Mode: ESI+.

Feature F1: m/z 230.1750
(67.0546 991) (C5H7+ (loss of C7H17NO3))
(69.0703 750) (C5H9+ (loss of C7H15NO3))
(70.0654 988) (C4H8N+ (loss of C8H16O3))
(81.0701 1134) (C6H9+ (loss of C6H15NO3))
(86.0965 2822) (C5H12N+ (loss of C7H12O3))
(93.0699 1171) (C7H9+ (loss of C5H15NO3))
(95.0856 1121) (C7H11+ (loss of C5H13NO3))
(107.0856 953) (C8H11+ (loss of C4H13NO3))
(114.1278 1523) (C7H16N+ (loss of C5H8O3))
(121.1012 1268)
(127.0325 1181)
(130.1228 880) (C7H16NO+ (loss of C5H8O2))
(131.0857 746) (C10H11+ (loss of C2H13NO3))
(139.1117 759) (C9H15O+ (loss of C3H9NO2))
(149.0961 970) (C10H13O+ (loss of C2H11NO2))
(167.1068 4800) (C10H15O2+ (loss of C2H9NO))
(170.1175 1340) (C9H16NO2+ (loss of C3H8O))
(185.1074 9590)
(186.1853 4656) (C11H24NO+ (loss of CO2))
(194.1178 693)
(194.1541 10000) (C12H20NO+ (loss of 2 H2O))
(195.1017 771)
(198.1490 948) (C11H20NO2+ (loss of CH4O))
(212.1647 8726) (C12H22NO2+ (loss of H2O))
(212.2008 1022)
(213.1001 882)
(213.1386 737)
(230.1759 2842) (C12H24NO3+ precursor)
Interpretation: Composition C12H24NO3+; not identified further. Retention time: 2.2 min.

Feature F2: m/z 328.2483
(69.0702 591) (C5H9+)
(81.0700 756) (C6H9+)
(84.0809 768) (C5H10N+)
(86.0965 1968) (C5H12N+)
(95.0856 1034) (C7H11+)
(100.1121 1716) (C6H14N+)
(109.1012 533) (C8H13+)
(130.1228 908) (C7H16NO+ (loss of C11H18O3))
(138.1278 2257) (C9H16N+ (loss of C9H18O4))
(153.1274 570) (C10H17O+ (loss of C8H17NO3))
(154.1224 783) (C9H16NO+ (loss of C9H18O3))
(158.1176 865) (C8H16NO2+ (loss of C10H18O2))
(172.1333 944) (C9H18NO2+ (loss of C9H16O2))
(184.1333 1335) (C10H18NO2+ (loss of C8H16O2))
(202.1439 718) (C10H20NO3+ (loss of C8H14O))
(225.1487 1105) (C13H21O3+ (loss of C5H13NO))
(252.1958 1849) (C15H26NO2+ (loss of C3H8O2))
(254.2113 720) (C15H28NO2+ (loss of C3H6O2))
(268.1913 612) (C15H26NO3+ (loss of C3H8O))
(270.2061 3105) (C15H28NO3+ (loss of C3H6O))
(274.2166 575) (C18H28NO+ (loss of 3 H2O))
(291.2078 703)
(292.2274 3015) (C18H30NO2+ (loss of 2 H2O))
(293.2324 611)
(309.2202 1595)
(310.2375 4050) (C18H32NO3+ (loss of H2O))
(311.2401 699)
(328.2492 10000) (C18H34NO4+ precursor)
Interpretation: Composition C18H34NO4+; not identified further. Retention time: 2.3 min.

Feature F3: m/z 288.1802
(69.0702 369)
(71.0858 519) (C5H11+)
(72.0811 561) (C4H10N+)
(74.0239 1053) (C2H4NO2+)
(81.0700 479) (C6H9+)
(82.0653 2074) (C5H8N+)
(86.0965 475) (C5H12N+)
(95.0856 519) (C7H11+ (loss of C7H15NO5))
(98.0965 1646) (C6H12N+ (loss of C8H14O5))
(99.0805 617) (C6H11O+ (loss of C8H15NO4))
(100.0757 4600) (C5H10NO+ (loss of C9H16O4))
(100.1121 530) (C6H14N+ (loss of C8H12O5))
(128.0707 10000) (C6H10NO2+ (loss of C8H16O3))
(144.1021 767) (C7H14NO2+ (loss of C7H12O3))
(146.0813 1871) (C6H12NO3+ (loss of C8H14O2))
(174.0762 9912) (C7H12NO4+ (loss of C7H14O))
(184.1333 370)
(196.1698 429) (C12H22NO+ (loss of C2H4O4))
(215.1648 1012) (C12H23O3+ (loss of C2H3NO2))
(217.1429 354)
(224.1648 2274) (C13H22NO2+ (loss of CH2O2 + H2O))
(228.1957 591)
(242.1752 4895) (C13H24NO3+ (loss of CH2O2))
(243.1783 362)
(252.1592 459) (C14H22NO3+ (loss of 2 H2O))
(253.1428 364)
(270.1699 398)
(288.1798 1641) (C14H26NO5+ precursor)
Interpretation: Composition C14H26NO5+; not identified further. Class: Carboxylic acids and derivatives. Retention time: 2.2 min.

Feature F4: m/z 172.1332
(55.0547 2224) (C4H7+ (loss of C5H11NO2))
(56.0499 662)
(67.0546 3599) (C5H7+ (loss of C4H11NO2))
(69.0338 823) (C4H5O+ (loss of C5H13NO))
(69.0702 1813) (C5H9+ (loss of C4H9NO2))
(71.0494 1689) (C4H7O+ (loss of C5H11NO))
(71.0858 2357) (C5H11+ (loss of C4H7NO2))
(81.0700 776) (C6H9+ (loss of C3H9NO2))
(83.0856 524) (C6H11+ (loss of C3H7NO2))
(85.0285 2744) (C4H5O2+ (loss of C5H13N))
(91.0543 1011) (C7H7+ (loss of C2H11NO2))
(93.0699 2108) (C7H9+ (loss of C2H9NO2))
(95.0491 553) (C6H7O+ (loss of C3H11NO))
(95.0855 10000) (C7H11+ (loss of C2H7NO2))
(99.0441 557) (C5H7O2+ (loss of C4H11N))
(99.0805 1405) (C6H11O+ (loss of C3H7NO))
(101.0597 617) (C5H9O2+ (loss of C4H9N))
(109.1012 5918) (C8H13+ (loss of CH5NO2))
(112.0757 943)
(113.0597 859) (C6H9O2+ (loss of C3H9N))
(119.0856 1978) (C9H11+ (loss of 2 H2O + NH3))
(127.1118 953) (C8H15O+ (loss of CH3NO))
(128.1434 5503)
(137.0961 2037) (C9H13O+ (loss of H2O + NH3))
(150.0142 598)
(154.1227 1859) (C9H16NO+ (loss of H2O))
(155.1067 1777) (C9H15O2+ (loss of NH3))
(172.1330 666) (C9H18NO2+ precursor)
Interpretation: Composition C9H18NO2+; not identified further. Retention time: 2.3 min.

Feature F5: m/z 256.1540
(55.0547 259)
(67.0546 286)
(80.0497 467) (C5H6N+ (loss of C8H16O4))
(81.0700 380)
(84.0810 329)
(86.0965 320)
(93.0699 299)
(95.0856 379)
(96.0444 1299) (C5H6NO+ (loss of C8H16O3))
(108.0445 476) (C6H6NO+ (loss of C7H16O3))
(109.0522 298)
(119.0857 263)
(122.0600 578) (C7H8NO+ (loss of C6H14O3))
(136.0757 231)
(137.0961 238)
(154.1228 244)
(178.1229 479) (C11H16NO+ (loss of C2H6O3))
(188.1071 412) (C12H14NO+ (loss of CH8O3))
(192.1384 2161) (C12H18NO+ (loss of CH2O2 + H2O))
(202.1229 283)
(206.1178 870) (C12H16NO2+ (loss of CH6O2))
(210.1490 728) (C12H20NO2+ (loss of CH2O2))
(212.1644 249)
(220.1335 10000) (C13H18NO2+ (loss of 2 H2O))
(221.1366 583)
(224.1281 562) (C12H18NO3+ (loss of CH4O))
(238.1440 4197) (C13H20NO3+ (loss of H2O))
(256.1544 3679) (C13H22NO4+ precursor)
Interpretation: Ion C13H22NO4+, likely [M+H]+ of C13H21NO4; structure open. Retention time: 2.2 min.

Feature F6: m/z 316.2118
(60.0448 929) (C2H6NO+)
(70.0654 803) (C4H8N+)
(72.0811 696) (C4H10N+)
(81.0700 1207) (C6H9+)
(86.0965 2686) (C5H12N+)
(88.0393 850) (C3H6NO2+)
(95.0856 952) (C7H11+)
(98.0601 1240) (C5H8NO+)
(109.1013 701) (C8H13+)
(123.1168 1436) (C9H15+ (loss of C7H15NO5))
(126.0550 1517) (C6H8NO2+ (loss of C10H22O3))
(128.1071 1146) (C7H14NO+ (loss of C9H16O4))
(130.0864 1979) (C6H12NO2+ (loss of C10H18O3))
(144.0655 2229) (C6H10NO3+ (loss of C10H20O2))
(154.1225 853) (C9H16NO+ (loss of C7H14O4))
(157.1336 858)
(172.1333 1548) (C9H18NO2+ (loss of C7H12O3))
(184.1333 917) (C10H18NO2+ (loss of C6H12O3))
(238.1802 2329) (C14H24NO2+ (loss of C2H6O3))
(240.1959 744) (C14H26NO2+ (loss of C2H4O3))
(252.1958 1193) (C15H26NO2+ (loss of CH2O2 + H2O))
(254.2115 2195) (C15H28NO2+ (loss of CH2O3))
(256.1906 4050) (C14H26NO3+ (loss of C2H4O2))
(270.2062 2625) (C15H28NO3+ (loss of CH2O2))
(272.2218 10000) (C15H30NO3+ (loss of CO2))
(280.1903 900) (C16H26NO3+ (loss of 2 H2O))
(298.2366 4458)
(316.2112 6021) (C16H30NO5+ precursor)
Interpretation: Ion C16H30NO5+, likely [M+H]+ of C16H29NO5; structure open. Retention time: 2.3 min.

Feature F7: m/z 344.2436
(60.0448 441) (C2H6NO+)
(81.0700 252)
(86.0965 643) (C5H12N+)
(95.0856 820) (C7H11+)
(96.0444 338)
(97.1013 288)
(100.1121 273)
(123.0804 442) (C8H11O+)
(130.1228 583) (C7H16NO+)
(140.1070 1464) (C8H14NO+)
(142.1229 202)
(158.1177 2844) (C8H16NO2+ (loss of C10H18O3))
(166.1228 386)
(168.1384 624) (C10H18NO+ (loss of C8H16O4))
(172.1333 611) (C9H18NO2+ (loss of C9H16O3))
(176.1071 348)
(184.1333 359)
(186.1490 965) (C10H20NO2+ (loss of C8H14O3))
(194.1176 1055)
(195.1017 215)
(202.1436 247)
(212.1283 2620) (C11H18NO3+ (loss of C7H16O2))
(230.1389 10000) (C11H20NO4+ (loss of C7H14O))
(231.1422 571)
(244.1544 376)
(308.2215 894) (C18H30NO3+ (loss of 2 H2O))
(326.2325 1251) (C18H32NO4+ (loss of H2O))
(344.2435 3188) (C18H34NO5+ precursor)
Interpretation: Composition C18H34NO5+; not identified further. Retention time: 2.2 min.

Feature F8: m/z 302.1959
(69.0702 371)
(71.0858 359)
(72.0811 486) (C4H10N+)
(81.0700 433) (C6H9+)
(86.0237 1702) (C3H4NO2+)
(86.0965 1078) (C5H12N+)
(95.0855 739) (C7H11+)
(97.1013 354)
(99.0805 385)
(100.1121 2659) (C6H14N+)
(104.0342 364)
(109.1013 386)
(112.1121 1023) (C7H14N+ (loss of C8H14O5))
(130.0865 377)
(132.0292 10000) (C4H6NO4+ (loss of C11H22O))
(140.1070 988) (C8H14NO+ (loss of C7H14O4))
(142.0863 1292) (C7H12NO2+ (loss of C8H16O3))
(149.0960 390)
(154.1228 786) (C9H16NO+ (loss of C6H12O4))
(158.1177 4155) (C8H16NO2+ (loss of C7H12O3))
(167.1068 627) (C10H15O2+ (loss of C5H13NO3))
(172.1332 2241) (C9H18NO2+ (loss of C6H10O3))
(185.1175 436) (C10H17O3+ (loss of C5H11NO2))
(188.0918 3059) (C8H14NO4+ (loss of C7H14O))
(240.1958 667) (C14H26NO2+ (loss of CH2O3))
(256.1904 1788) (C14H26NO3+ (loss of CH2O2))
(284.2215 4084)
(302.1947 457) (C15H28NO5+ precursor)
Interpretation: Ion C15H28NO5+, likely [M+H]+ of C15H27NO5; structure open. Retention time: 2.3 min.
Candidates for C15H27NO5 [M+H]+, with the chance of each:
  CCCCCC(=O)CC(NC(CC(C)C)C(=O)O)C(=O)O (in silico) (13%)
  none of these (87%)

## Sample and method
Source given for the study: environmental samples
Mass spectrometer: Q Exactive
Preparation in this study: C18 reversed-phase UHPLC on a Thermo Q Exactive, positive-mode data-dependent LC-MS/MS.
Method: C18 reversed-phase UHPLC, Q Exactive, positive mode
Dataset: EMP 500 Metabolomics
MassIVE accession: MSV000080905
